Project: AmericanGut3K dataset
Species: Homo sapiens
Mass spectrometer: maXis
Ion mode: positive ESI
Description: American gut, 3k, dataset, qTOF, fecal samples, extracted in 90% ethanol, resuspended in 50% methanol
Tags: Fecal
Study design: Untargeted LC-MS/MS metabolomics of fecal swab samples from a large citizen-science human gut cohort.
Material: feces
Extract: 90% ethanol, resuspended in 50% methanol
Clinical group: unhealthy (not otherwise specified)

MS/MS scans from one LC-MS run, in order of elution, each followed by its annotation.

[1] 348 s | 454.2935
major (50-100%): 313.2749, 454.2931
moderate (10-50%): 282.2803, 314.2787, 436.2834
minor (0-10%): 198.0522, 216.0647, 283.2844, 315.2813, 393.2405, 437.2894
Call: Lipid: LPE 16:0 (C21H44NO7P, [M+H]+).
Peaks:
454.2931 C21H45NO7P+ (precursor)
436.2834 C21H43NO6P+ loss of H2O
393.2405 C19H38O6P+ loss of C2H7NO
313.2749 C19H37O3+
282.2803 C18H36NO+
216.0647 C5H15NO6P+

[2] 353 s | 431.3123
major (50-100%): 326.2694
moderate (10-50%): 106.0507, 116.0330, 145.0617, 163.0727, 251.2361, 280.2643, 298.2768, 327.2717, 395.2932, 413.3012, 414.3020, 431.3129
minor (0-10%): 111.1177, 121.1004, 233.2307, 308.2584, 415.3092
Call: C22H43N2O6+; most likely C22H42N2O6 as [M+H]+. No structure assigned. Class: Carboxylic acids and derivatives. (p = 0.98).
Ranked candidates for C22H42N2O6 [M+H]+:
N-3-hydroxy-13-methyl-hexadecanoyl glycyl-serine, CC(C)CCCCCCCCCCCC(O)CC(=O)NCC(=O)NC(CO)C(=O)O (46%)
CCCCCCCCCCCCCCC(O)CC(=O)NCC(=O)NC(CO)C(=O)O (in silico) (4%)
something else (50%)
Peaks:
431.3129 C22H43N2O6+ (precursor)
413.3012 C22H41N2O5+ loss of H2O
395.2932 C22H39N2O4+ loss of 2 H2O
326.2694 C19H36NO3+
308.2584 C19H34NO2+
298.2768 C18H36NO2+
280.2643 C18H34NO+
163.0727 C5H11N2O4+
145.0617 C5H9N2O3+
111.1177 C8H15+
106.0507 C3H8NO3+

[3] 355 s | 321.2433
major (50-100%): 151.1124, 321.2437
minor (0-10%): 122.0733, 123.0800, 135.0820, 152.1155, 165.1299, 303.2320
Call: The ion is C20H33O3+. (p = 0.99).
Peaks:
321.2437 C20H33O3+ (precursor)
151.1124 C10H15O+

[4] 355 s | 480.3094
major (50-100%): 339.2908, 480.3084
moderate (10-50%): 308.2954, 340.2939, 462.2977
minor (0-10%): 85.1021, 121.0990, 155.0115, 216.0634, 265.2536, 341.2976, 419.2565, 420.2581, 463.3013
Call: [M+H]+ of LPE 18:1, C23H46NO7P (rule-based lipid annotation).
Peaks:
480.3084 C23H47NO7P+ (precursor)
462.2977 C23H45NO6P+ loss of H2O
419.2565 C21H40O6P+ loss of C2H7NO
339.2908 C21H39O3+
308.2954 C20H38NO+

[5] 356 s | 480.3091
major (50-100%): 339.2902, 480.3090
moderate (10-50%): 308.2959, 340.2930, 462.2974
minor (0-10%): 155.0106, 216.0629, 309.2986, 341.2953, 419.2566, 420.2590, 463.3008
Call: lysophosphatidylethanolamine; LPE 18:1; C23H46NO7P; [M+H]+.
Peaks:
480.3090 C23H47NO7P+ (precursor)
462.2974 C23H45NO6P+ loss of H2O
419.2566 C21H40O6P+ loss of C2H7NO
339.2902 C21H39O3+
308.2959 C20H38NO+
216.0629 C5H15NO6P+

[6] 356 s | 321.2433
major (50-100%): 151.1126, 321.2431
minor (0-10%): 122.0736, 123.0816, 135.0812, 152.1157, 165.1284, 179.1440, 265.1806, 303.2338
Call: The ion is C20H33O3+. (p = 0.99).
Peaks:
321.2431 C20H33O3+ (precursor)
179.1440 C12H19O+
151.1126 C10H15O+
123.0816 C8H11O+

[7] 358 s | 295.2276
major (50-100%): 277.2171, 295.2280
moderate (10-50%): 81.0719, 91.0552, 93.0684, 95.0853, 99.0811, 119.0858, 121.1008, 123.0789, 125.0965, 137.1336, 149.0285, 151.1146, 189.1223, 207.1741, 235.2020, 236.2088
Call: The ion is C18H31O3+. (p = 0.99).
Peaks:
295.2280 C18H31O3+ (precursor)
277.2171 C18H29O2+ loss of H2O
207.1741 C14H23O+ loss of C4H8O2
137.1336 C10H17+
125.0965 C8H13O+
121.1008 C9H13+
119.0858 C9H11+
99.0811 C6H11O+
95.0853 C7H11+
91.0552 C7H7+

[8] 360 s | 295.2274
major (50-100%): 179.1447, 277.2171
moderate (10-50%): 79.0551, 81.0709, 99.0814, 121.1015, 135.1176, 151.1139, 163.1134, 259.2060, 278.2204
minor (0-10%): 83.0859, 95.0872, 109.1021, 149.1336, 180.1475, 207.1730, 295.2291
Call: C18H30O3, seen as [M+H]+: FA 18:3;O. Class: fatty acid.
Peaks:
295.2291 C18H31O3+ (precursor)
277.2171 C18H29O2+ loss of H2O
259.2060 C18H27O+ loss of 2 H2O
179.1447 C12H19O+
163.1134 C11H15O+
149.1336 C11H17+
135.1176 C10H15+
121.1015 C9H13+
109.1021 C8H13+
99.0814 C6H11O+
81.0709 C6H9+

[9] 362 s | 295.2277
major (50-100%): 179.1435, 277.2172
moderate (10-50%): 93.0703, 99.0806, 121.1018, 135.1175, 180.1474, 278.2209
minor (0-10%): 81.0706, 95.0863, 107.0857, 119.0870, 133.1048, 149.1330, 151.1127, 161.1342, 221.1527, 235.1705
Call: Lipid FA 18:3;O (C18H30O3, [M+H]+), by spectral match. Belongs to fatty acid.
Peaks:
277.2172 C18H29O2+ loss of H2O
179.1435 C12H19O+
161.1342 C12H17+
151.1127 C10H15O+
149.1330 C11H17+
135.1175 C10H15+
121.1018 C9H13+
119.0870 C9H11+
107.0857 C8H11+
99.0806 C6H11O+
95.0863 C7H11+
93.0703 C7H9+
81.0706 C6H9+

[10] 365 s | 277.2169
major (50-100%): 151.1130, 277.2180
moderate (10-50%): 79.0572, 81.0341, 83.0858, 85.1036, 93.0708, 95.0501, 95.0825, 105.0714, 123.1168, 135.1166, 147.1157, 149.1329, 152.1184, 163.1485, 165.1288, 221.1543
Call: The ion is C18H29O2+. (p = 0.97).
Peaks:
277.2180 C18H29O2+ (precursor)
221.1543 C14H21O2+ loss of C4H8
165.1288 C11H17O+
163.1485 C12H19+
151.1130 C10H15O+
149.1329 C11H17+
135.1166 C10H15+
123.1168 C9H15+
105.0714 C8H9+
95.0501 C6H7O+
93.0708 C7H9+
83.0858 C6H11+
81.0341 C5H5O+

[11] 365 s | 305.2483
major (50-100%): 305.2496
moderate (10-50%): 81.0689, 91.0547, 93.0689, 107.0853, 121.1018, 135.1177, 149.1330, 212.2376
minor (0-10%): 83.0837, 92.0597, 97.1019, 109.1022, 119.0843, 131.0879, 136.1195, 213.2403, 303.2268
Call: The ion is C20H33O2+. (p = 1.00).
Peaks:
305.2496 C20H33O2+ (precursor)
149.1330 C11H17+
135.1177 C10H15+
121.1018 C9H13+
109.1022 C8H13+
107.0853 C8H11+
97.1019 C7H13+
91.0547 C7H7+

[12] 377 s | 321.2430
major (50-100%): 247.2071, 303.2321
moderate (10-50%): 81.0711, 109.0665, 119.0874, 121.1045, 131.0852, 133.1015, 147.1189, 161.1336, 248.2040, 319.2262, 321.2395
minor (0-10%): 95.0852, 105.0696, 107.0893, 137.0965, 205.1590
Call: The ion is C20H33O3+. (p = 1.00).
Peaks:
303.2321 C20H31O2+ loss of H2O
247.2071 C17H27O+ loss of C3H6O2
205.1590 C14H21O+
161.1336 C12H17+
137.0965 C9H13O+
131.0852 C10H11+
105.0696 C8H9+
95.0852 C7H11+
81.0711 C6H9+

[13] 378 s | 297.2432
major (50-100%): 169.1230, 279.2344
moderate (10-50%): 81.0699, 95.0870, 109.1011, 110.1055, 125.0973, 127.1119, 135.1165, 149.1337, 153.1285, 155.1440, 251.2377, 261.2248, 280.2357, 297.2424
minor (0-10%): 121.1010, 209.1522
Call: The ion is C18H33O3+. (p = 1.00).
Peaks:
297.2424 C18H33O3+ (precursor)
279.2344 C18H31O2+ loss of H2O
251.2377 C17H31O+ loss of CH2O2
169.1230 C10H17O2+
155.1440 C10H19O+
153.1285 C10H17O+
149.1337 C11H17+
135.1165 C10H15+
127.1119 C8H15O+
125.0973 C8H13O+
121.1010 C9H13+
109.1011 C8H13+
95.0870 C7H11+
81.0699 C6H9+

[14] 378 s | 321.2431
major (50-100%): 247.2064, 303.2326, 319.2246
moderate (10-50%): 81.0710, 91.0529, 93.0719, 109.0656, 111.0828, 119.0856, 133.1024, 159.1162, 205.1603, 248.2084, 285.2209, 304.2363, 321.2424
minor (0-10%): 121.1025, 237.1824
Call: The ion is C20H33O3+. (p = 1.00).
Peaks:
321.2424 C20H33O3+ (precursor)
303.2326 C20H31O2+ loss of H2O
285.2209 C20H29O+ loss of 2 H2O
247.2064 C17H27O+ loss of C3H6O2
205.1603 C14H21O+
121.1025 C9H13+
119.0856 C9H11+
109.0656 C7H9O+
81.0710 C6H9+

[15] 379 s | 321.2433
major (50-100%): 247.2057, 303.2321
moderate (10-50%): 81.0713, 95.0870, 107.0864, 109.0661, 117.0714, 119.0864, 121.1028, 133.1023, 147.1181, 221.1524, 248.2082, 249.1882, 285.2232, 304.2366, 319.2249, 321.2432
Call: The ion is C20H33O3+. (p = 1.00).
Peaks:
321.2432 C20H33O3+ (precursor)
303.2321 C20H31O2+ loss of H2O
285.2232 C20H29O+ loss of 2 H2O
247.2057 C17H27O+ loss of C3H6O2
147.1181 C11H15+
119.0864 C9H11+
117.0714 C9H9+
109.0661 C7H9O+
107.0864 C8H11+
95.0870 C7H11+

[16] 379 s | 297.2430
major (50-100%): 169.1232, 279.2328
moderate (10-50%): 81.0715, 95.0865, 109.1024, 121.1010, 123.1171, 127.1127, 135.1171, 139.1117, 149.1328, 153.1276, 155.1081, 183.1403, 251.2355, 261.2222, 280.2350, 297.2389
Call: The ion is C18H33O3+. (p = 1.00).
Peaks:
279.2328 C18H31O2+ loss of H2O
261.2222 C18H29O+ loss of 2 H2O
169.1232 C10H17O2+
155.1081 C9H15O2+
153.1276 C10H17O+
149.1328 C11H17+
139.1117 C9H15O+
135.1171 C10H15+
127.1127 C8H15O+
123.1171 C9H15+
121.1010 C9H13+
109.1024 C8H13+
95.0865 C7H11+

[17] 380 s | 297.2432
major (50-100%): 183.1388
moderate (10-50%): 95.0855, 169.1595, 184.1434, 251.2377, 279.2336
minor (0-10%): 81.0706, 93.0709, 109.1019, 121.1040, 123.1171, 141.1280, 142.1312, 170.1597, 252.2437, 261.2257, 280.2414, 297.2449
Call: The ion is C18H33O3+. (p = 0.99).
Peaks:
297.2449 C18H33O3+ (precursor)
279.2336 C18H31O2+ loss of H2O
251.2377 C17H31O+ loss of CH2O2
183.1388 C11H19O2+
169.1595 C11H21O+
141.1280 C9H17O+
123.1171 C9H15+
109.1019 C8H13+
95.0855 C7H11+
93.0709 C7H9+
81.0706 C6H9+

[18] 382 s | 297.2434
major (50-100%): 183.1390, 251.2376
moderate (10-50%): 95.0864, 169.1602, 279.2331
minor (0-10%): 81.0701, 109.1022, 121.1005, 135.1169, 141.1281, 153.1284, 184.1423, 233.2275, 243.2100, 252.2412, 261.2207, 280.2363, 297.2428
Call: The ion is C18H33O3+. (p = 1.00).
Peaks:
297.2428 C18H33O3+ (precursor)
279.2331 C18H31O2+ loss of H2O
251.2376 C17H31O+ loss of CH2O2
233.2275 C17H29+ loss of CH2O2 + H2O
183.1390 C11H19O2+
169.1602 C11H21O+
153.1284 C10H17O+
141.1281 C9H17O+
135.1169 C10H15+
109.1022 C8H13+
95.0864 C7H11+
81.0701 C6H9+

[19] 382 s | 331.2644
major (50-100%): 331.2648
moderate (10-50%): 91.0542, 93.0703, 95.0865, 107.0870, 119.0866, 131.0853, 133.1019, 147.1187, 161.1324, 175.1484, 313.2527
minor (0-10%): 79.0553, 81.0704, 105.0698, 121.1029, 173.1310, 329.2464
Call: The ion is C22H35O2+. (p = 1.00).
Peaks:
331.2648 C22H35O2+ (precursor)
313.2527 C22H33O+ loss of H2O
175.1484 C13H19+
161.1324 C12H17+
131.0853 C10H11+
119.0866 C9H11+
107.0870 C8H11+
105.0698 C8H9+
95.0865 C7H11+
93.0703 C7H9+
91.0542 C7H7+
81.0704 C6H9+
79.0553 C6H7+

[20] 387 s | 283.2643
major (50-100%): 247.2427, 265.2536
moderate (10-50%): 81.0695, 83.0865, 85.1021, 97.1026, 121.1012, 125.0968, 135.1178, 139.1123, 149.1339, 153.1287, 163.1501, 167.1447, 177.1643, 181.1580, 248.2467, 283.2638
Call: The ion is C18H35O2+. (p = 1.00).
Peaks:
283.2638 C18H35O2+ (precursor)
265.2536 C18H33O+ loss of H2O
247.2427 C18H31+ loss of 2 H2O
167.1447 C11H19O+
153.1287 C10H17O+
149.1339 C11H17+
139.1123 C9H15O+
135.1178 C10H15+
125.0968 C8H13O+
121.1012 C9H13+
97.1026 C7H13+
85.1021 C6H13+
83.0865 C6H11+
81.0695 C6H9+

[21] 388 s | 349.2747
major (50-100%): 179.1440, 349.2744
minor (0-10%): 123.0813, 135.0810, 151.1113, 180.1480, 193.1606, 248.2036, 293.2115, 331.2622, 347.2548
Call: C22H37O3+; most likely C22H36O3 as [M+H]+. No structure assigned. (p = 0.94).
Ranked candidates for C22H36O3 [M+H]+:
12,15-Epoxy-13,14-dimethyleicosa-10,12,14-trienoic acid, CCCCCc1oc(C=CCCCCCCCCC(=O)O)c(C)c1C (50%)
10-(4-octylfuran-3-yl)dec-8-enoic acid, CCCCCCCCc1cocc1CC=CCCCCCCC(=O)O (4%)
something else (46%)
Peaks:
349.2744 C22H37O3+ (precursor)
293.2115 C18H29O3+ loss of C4H8
179.1440 C12H19O+
135.0810 C9H11O+
123.0813 C8H11O+

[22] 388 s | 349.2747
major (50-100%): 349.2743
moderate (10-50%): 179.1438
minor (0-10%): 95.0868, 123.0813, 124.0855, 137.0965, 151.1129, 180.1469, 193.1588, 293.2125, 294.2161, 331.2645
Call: The ion is C22H37O3+. (p = 1.00).
Peaks:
349.2743 C22H37O3+ (precursor)
331.2645 C22H35O2+ loss of H2O
293.2125 C18H29O3+ loss of C4H8
179.1438 C12H19O+
151.1129 C10H15O+
123.0813 C8H11O+

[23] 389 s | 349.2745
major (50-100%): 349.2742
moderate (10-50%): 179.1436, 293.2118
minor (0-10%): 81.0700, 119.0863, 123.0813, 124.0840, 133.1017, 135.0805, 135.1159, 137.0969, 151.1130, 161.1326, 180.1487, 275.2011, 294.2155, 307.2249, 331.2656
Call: The ion is C22H37O3+. (p = 1.00).
Peaks:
349.2742 C22H37O3+ (precursor)
331.2656 C22H35O2+ loss of H2O
293.2118 C18H29O3+ loss of C4H8
275.2011 C18H27O2+ loss of C4H10O
179.1436 C12H19O+
161.1326 C12H17+
151.1130 C10H15O+
135.0805 C9H11O+
123.0813 C8H11O+
119.0863 C9H11+

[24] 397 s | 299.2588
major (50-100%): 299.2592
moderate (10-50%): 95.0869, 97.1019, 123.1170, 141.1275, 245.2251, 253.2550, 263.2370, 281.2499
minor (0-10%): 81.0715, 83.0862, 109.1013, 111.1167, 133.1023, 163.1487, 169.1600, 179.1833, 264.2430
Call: The ion is C18H35O3+. (p = 1.00).
Peaks:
299.2592 C18H35O3+ (precursor)
281.2499 C18H33O2+ loss of H2O
263.2370 C18H31O+ loss of 2 H2O
253.2550 C17H33O+ loss of CH2O2
169.1600 C11H21O+
163.1487 C12H19+
141.1275 C9H17O+
123.1170 C9H15+
111.1167 C8H15+
109.1013 C8H13+
97.1019 C7H13+
95.0869 C7H11+
83.0862 C6H11+

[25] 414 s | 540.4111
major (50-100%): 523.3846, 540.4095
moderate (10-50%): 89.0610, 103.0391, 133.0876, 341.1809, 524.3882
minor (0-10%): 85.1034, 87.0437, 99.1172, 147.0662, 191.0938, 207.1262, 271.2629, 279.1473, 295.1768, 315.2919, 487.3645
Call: C27H58NO9+; most likely C27H54O9 as [M+NH4]+. No structure assigned. Class: Carboxylic acids and derivatives. (p = 0.96).
Ranked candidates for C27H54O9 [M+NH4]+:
CCCCCCCCCCCCCOCCOCCOCCOCCOCCOCCOCC(=O)O (44%)
something else (56%)
Peaks:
540.4095 C27H58NO9+ (precursor)
523.3846 C27H55O9+ loss of NH3
487.3645 C27H51O7+ loss of 2 H2O + NH3
341.1809 C14H29O9+
315.2919 C19H39O3+
295.1768 C13H27O7+
271.2629 C17H35O2+
191.0938 C11H13NO2+•
147.0662 C6H11O4+
103.0391 C4H7O3+
99.1172 C7H15+
89.0610 C4H9O2+
87.0437 C4H7O2+

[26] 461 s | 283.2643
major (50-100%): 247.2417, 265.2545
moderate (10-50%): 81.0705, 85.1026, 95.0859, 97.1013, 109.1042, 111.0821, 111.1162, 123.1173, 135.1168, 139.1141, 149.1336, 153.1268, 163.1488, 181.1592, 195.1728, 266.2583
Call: The ion is C18H35O2+. (p = 1.00).
Peaks:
265.2545 C18H33O+ loss of H2O
247.2417 C18H31+ loss of 2 H2O
181.1592 C12H21O+
149.1336 C11H17+
135.1168 C10H15+
123.1173 C9H15+
97.1013 C7H13+
95.0859 C7H11+
85.1026 C6H13+
81.0705 C6H9+

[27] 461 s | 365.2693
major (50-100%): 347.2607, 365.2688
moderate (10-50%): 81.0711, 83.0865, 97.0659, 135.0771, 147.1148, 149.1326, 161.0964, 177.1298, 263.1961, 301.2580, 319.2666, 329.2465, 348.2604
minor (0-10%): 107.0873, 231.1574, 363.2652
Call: The ion is C22H37O4+. (p = 0.98).
Peaks:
365.2688 C22H37O4+ (precursor)
347.2607 C22H35O3+ loss of H2O
319.2666 C21H35O2+ loss of CH2O2
161.0964 C11H13O+
149.1326 C11H17+
97.0659 C6H9O+
83.0865 C6H11+
81.0711 C6H9+

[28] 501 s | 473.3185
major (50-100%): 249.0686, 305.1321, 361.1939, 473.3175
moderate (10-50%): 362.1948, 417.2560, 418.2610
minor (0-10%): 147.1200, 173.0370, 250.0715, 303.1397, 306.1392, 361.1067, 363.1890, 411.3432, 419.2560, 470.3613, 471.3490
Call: C29H46O3P+; most likely C29H45O3P as [M+H]+. No structure assigned. Class: Benzene and substituted derivatives. (p = 0.92).
Ranked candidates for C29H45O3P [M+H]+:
CC(C)(C)c1ccc(OP(C)(=O)Oc2ccc(C(C)(C)C)cc2C(C)(C)C)c(C(C)(C)C)c1 (25%)
bis(2,4-ditert-butylphenyl) methyl phosphite, COP(Oc1ccc(C(C)(C)C)cc1C(C)(C)C)Oc1ccc(C(C)(C)C)cc1C(C)(C)C (14%)
Cc1cc(C(C)(C)C)c(OP(O)Oc2ccc(C(C)(C)C)cc2C(C)(C)C)c(C(C)(C)C)c1 (11%)
something else (50%)
Peaks:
473.3175 C29H46O3P+ (precursor)
417.2560 C25H38O3P+ loss of C4H8
361.1939 C21H30O3P+
305.1321 C17H22O3P+
249.0686 C13H14O3P+
173.0370 C7H10O3P+

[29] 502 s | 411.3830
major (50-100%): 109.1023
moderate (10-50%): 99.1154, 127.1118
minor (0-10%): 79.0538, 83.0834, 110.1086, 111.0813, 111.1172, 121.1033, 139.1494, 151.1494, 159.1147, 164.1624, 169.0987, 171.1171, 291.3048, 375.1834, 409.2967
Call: The ion is C26H51O3+. (p = 0.92).
Ranked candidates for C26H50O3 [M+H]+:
6-(oxiran-2-yl)hexyl octadecanoate, CCCCCCCCCCCCCCCCCC(=O)OCCCCCCC1CO1 (5%)
4-(oxolan-2-yl)butan-2-yl octadecanoate, CCCCCCCCCCCCCCCCCC(=O)OC(C)CCC1CCCO1 (4%)
octyl (Z,12R)-12-hydroxyoctadec-9-enoate, CCCCCCCCOC(=O)CCCCCCCC=CCC(O)CCCCCC (3%)
something else (88%)
Peaks:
291.3048 C21H39+
151.1494 C11H19+
139.1494 C10H19+
127.1118 C8H15O+
111.1172 C8H15+
111.0813 C7H11O+
109.1023 C8H13+
79.0538 C6H7+
